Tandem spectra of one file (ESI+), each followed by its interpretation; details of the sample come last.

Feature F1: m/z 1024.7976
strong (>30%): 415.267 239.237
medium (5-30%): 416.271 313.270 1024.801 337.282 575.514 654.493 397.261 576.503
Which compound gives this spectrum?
Likely formula C59H106O12 ([M+NH4]+, ion C59H110NO12+). Likely class: Organooxygen compounds. (p = 0.93). Retention 6.4 min. CE 20.
Structure candidates for C59H106O12 [M+NH4]+, most likely first: CCCCCC=CCC=CCCCCCCCC(=O)OCC(COC1OC(C(=O)O)C(O)C(O)C1OC(=O)CCCCCCCCCCCCCCC)OC(=O)CCCCCCCCCCCCCCC (44%) | not listed (56%)
Assigned peaks: 239.237 C16H31O+ | 397.261 C25H35NO3+• | 415.267 C22H39O7+ | 654.493 C37H68NO8+ | 1024.801 C59H110NO12+ (precursor)

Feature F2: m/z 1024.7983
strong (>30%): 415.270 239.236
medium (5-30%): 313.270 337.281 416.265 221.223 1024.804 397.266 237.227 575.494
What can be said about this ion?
Likely formula C59H106O12 ([M+NH4]+, ion C59H110NO12+). Likely class: Organooxygen compounds. (p = 0.93). Retention 6.4 min. CE 20.
Structure candidates for C59H106O12 [M+NH4]+, most likely first: CCCCCC=CCC=CCCCCCCCC(=O)OCC(COC1OC(C(=O)O)C(O)C(O)C1OC(=O)CCCCCCCCCCCCCCC)OC(=O)CCCCCCCCCCCCCCC (44%) | not listed (56%)
Assigned peaks: 239.236 C16H31O+ | 415.270 C22H39O7+ | 416.265 C21H38NO7+ | 1024.804 C59H110NO12+ (precursor)

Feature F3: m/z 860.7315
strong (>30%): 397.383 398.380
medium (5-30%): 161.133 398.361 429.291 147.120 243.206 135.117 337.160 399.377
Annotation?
Composition C53H98NO7+; not identified further. (p = 1.00). Retention 6.6 min. CE 20.
Assigned peaks: 135.117 C10H15+ | 161.133 C12H17+ | 397.383 C29H49+ | 398.361 C24H48NO3+ | 398.380 C28H48N+

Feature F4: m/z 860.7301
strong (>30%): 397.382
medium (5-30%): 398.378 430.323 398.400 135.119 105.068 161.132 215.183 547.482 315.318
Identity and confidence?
Composition C53H98NO7+; not identified further. Likely class: Steroids and steroid derivatives. (p = 0.96). Retention 6.7 min. CE 20.
Assigned peaks: 161.132 C12H17+ | 397.382 C29H49+ | 398.378 C28H48N+ | 398.400 C25H52NO2+ | 430.323 C31H42O+•

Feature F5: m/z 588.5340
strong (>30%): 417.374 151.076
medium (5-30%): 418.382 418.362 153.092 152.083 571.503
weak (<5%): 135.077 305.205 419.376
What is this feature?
Likely formula C38H66O3 ([M+NH4]+, ion C38H70NO3+). (p = 0.96). Retention 6.9 min. CE 20.
Structure candidates for C38H66O3 [M+NH4]+, most likely first: CCCCCCCCCC(=O)Oc1cc2c(c(C)c1C)OC(C)(CCCC(C)CCCC(C)CCCC(C)C)CC2 (in silico) (14%) | CCCCCCCCCC(=O)Oc1cc(C)c2c(c1C)CCC(C)(CCCC(C)CCCC(C)CCCC(C)C)O2 (in silico) (8%) | not listed (78%)
Assigned peaks: 151.076 C9H11O2+ | 153.092 C9H13O2+ | 417.374 C28H49O2+ | 418.382 C28H50O2+•

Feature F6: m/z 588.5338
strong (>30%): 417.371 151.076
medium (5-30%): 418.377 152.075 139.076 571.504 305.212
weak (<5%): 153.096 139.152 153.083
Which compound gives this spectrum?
Likely formula C38H66O3 ([M+NH4]+, ion C38H70NO3+). (p = 0.97). Retention 6.9 min. CE 20.
Structure candidates for C38H66O3 [M+NH4]+, most likely first: CCCCCCCCCC(=O)Oc1cc2c(c(C)c1C)OC(C)(CCCC(C)CCCC(C)CCCC(C)C)CC2 (in silico) (14%) | CCCCCCCCCC(=O)Oc1cc(C)c2c(c1C)CCC(C)(CCCC(C)CCCC(C)CCCC(C)C)O2 (in silico) (8%) | not listed (78%)
Assigned peaks: 139.076 C8H11O2+ | 151.076 C9H11O2+ | 305.212 C19H29O3+ | 417.371 C28H49O2+

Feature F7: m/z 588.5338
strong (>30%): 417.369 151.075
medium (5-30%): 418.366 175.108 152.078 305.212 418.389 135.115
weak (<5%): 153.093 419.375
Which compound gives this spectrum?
No confident match or formula. Retention 6.9 min. CE 20.

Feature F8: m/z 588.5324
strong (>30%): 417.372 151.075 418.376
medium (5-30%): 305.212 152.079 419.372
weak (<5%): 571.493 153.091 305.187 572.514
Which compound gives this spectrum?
Likely formula C38H66O3 ([M+NH4]+, ion C38H70NO3+). (p = 0.96). Retention 6.9 min. CE 20.
Structure candidates for C38H66O3 [M+NH4]+, most likely first: CCCCCCCCCC(=O)Oc1cc2c(c(C)c1C)OC(C)(CCCC(C)CCCC(C)CCCC(C)C)CC2 (in silico) (14%) | CCCCCCCCCC(=O)Oc1cc(C)c2c(c1C)CCC(C)(CCCC(C)CCCC(C)CCCC(C)C)O2 (in silico) (8%) | not listed (78%)
Assigned peaks: 151.075 C9H11O2+ | 153.091 C9H13O2+ | 305.212 C19H29O3+ | 417.372 C28H49O2+

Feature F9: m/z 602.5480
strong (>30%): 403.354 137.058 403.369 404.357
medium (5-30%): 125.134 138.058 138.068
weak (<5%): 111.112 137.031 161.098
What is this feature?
Unknown. Retention 7.2 min. CE 20.

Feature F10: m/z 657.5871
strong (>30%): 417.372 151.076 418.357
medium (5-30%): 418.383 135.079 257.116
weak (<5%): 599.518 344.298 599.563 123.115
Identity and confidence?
Composition C42H77N2O3+; not identified further. This ion alone may not settle the call. (p = 0.98). Retention 7.4 min. CE 20.
Assigned peaks: 151.076 C9H11O2+ | 417.372 C28H49O2+ | 418.357 C26H46N2O2+•

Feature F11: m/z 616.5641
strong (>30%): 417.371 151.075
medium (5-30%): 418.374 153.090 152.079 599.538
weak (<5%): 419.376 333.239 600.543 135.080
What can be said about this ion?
Likely formula C40H70O3 ([M+NH4]+, ion C40H74NO3+). (p = 0.99). Retention 7.4 min. CE 20.
Structure candidates for C40H70O3 [M+NH4]+, most likely first: CCCCCCCCCCCC(=O)Oc1cc2c(c(C)c1C)OC(C)(CCCC(C)CCCC(C)CCCC(C)C)CC2 (in silico) (14%) | CCCCCCCCCCCC(=O)Oc1cc(C)c2c(c1C)CCC(C)(CCCC(C)CCCC(C)CCCC(C)C)O2 (in silico) (6%) | not listed (80%)
Assigned peaks: 151.075 C9H11O2+ | 153.090 C9H13O2+ | 417.371 C28H49O2+ | 599.538 C40H71O3+ (loss of NH3)

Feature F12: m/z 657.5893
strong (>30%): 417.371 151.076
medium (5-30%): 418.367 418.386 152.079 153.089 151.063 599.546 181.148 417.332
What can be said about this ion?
Composition C42H77N2O3+; not identified further. This ion alone may not settle the call. (p = 0.98). Retention 7.4 min. CE 20.
Assigned peaks: 151.063 C8H9NO2+• | 151.076 C9H11O2+ | 417.371 C28H49O2+ | 418.367 C27H48NO2+

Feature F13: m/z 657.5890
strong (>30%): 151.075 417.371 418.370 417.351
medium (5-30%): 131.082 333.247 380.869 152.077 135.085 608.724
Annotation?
Composition C42H77N2O3+; not identified further. This ion alone may not settle the call. (p = 0.98). Retention 7.5 min. CE 20.
Assigned peaks: 131.082 C5H11N2O2+ | 151.075 C9H11O2+ | 333.247 C24H31N+• | 417.371 C28H49O2+ | 418.370 C27H48NO2+

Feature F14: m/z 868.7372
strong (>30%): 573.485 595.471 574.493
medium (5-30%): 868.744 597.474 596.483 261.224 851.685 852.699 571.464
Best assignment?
Lipid: TG 52:6 (C55H94O6, [M+NH4]+). Retention 7.6 min. CE 20.
Assigned peaks: 573.485 C37H65O4+ | 574.493 C37H66O4+• | 595.471 C39H63O4+ | 596.483 C39H64O4+• | 597.474 C38H63NO4+• | 868.744 C55H98NO6+ (precursor)

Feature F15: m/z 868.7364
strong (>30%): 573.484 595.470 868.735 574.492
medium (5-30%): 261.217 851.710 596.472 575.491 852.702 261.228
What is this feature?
[M+NH4]+ of TG 52:6, C55H94O6 (rule-based lipid annotation). Retention 7.6 min. CE 20.
Assigned peaks: 575.491 C36H65NO4+• | 595.470 C39H63O4+ | 851.710 C55H95O6+ (loss of NH3) | 868.735 C55H98NO6+ (precursor)

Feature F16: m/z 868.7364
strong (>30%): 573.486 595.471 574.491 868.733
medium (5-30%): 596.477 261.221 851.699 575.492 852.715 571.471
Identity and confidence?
triacylglycerol; TG 52:6; C55H94O6; [M+NH4]+. Retention 7.7 min. CE 20.
Assigned peaks: 261.221 C18H29O+ | 571.471 C37H63O4+ | 573.486 C37H65O4+ | 595.471 C39H63O4+ | 868.733 C55H98NO6+ (precursor)

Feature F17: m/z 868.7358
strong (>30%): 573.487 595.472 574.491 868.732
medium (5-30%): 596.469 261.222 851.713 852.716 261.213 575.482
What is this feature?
Composition C55H98NO6+; not identified further. Likely class: Glycerolipids. (p = 1.00). Retention 7.7 min. CE 20.
Assigned peaks: 261.222 C18H29O+ | 573.487 C37H65O4+ | 595.472 C39H63O4+ | 596.469 C38H62NO4+ | 851.713 C55H95O6+ (loss of NH3) | 868.732 C55H98NO6+ (precursor)

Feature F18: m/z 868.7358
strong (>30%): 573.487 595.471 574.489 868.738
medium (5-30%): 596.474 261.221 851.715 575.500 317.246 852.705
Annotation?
triacylglycerol; TG 52:6; C55H94O6; [M+NH4]+. Retention 7.7 min. CE 20.
Assigned peaks: 261.221 C18H29O+ | 317.246 C21H33O2+ | 573.487 C37H65O4+ | 595.471 C39H63O4+ | 851.715 C55H95O6+ (loss of NH3) | 852.705 C54H94NO6+ (loss of CH4) | 868.738 C55H98NO6+ (precursor)

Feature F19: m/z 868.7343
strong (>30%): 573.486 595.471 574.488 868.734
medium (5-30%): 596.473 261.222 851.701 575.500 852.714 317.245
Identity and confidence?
Lipid: TG 52:6 (C55H94O6, [M+NH4]+). Retention 7.7 min. CE 20.
Assigned peaks: 261.222 C18H29O+ | 573.486 C37H65O4+ | 595.471 C39H63O4+ | 868.734 C55H98NO6+ (precursor)

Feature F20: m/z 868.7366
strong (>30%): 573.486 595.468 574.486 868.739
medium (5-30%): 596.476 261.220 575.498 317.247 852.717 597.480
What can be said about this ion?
Composition C55H98NO6+; not identified further. (p = 1.00). Retention 7.7 min. CE 20.
Assigned peaks: 261.220 C18H29O+ | 317.247 C21H33O2+ | 573.486 C37H65O4+ | 574.486 C36H64NO4+ | 868.739 C55H98NO6+ (precursor)

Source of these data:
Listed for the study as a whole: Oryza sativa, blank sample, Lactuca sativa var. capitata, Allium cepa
MS platform: Waters Xevo G2 Q-Tof
This injection: organism: Prunus mume; tissue: fruit
Study: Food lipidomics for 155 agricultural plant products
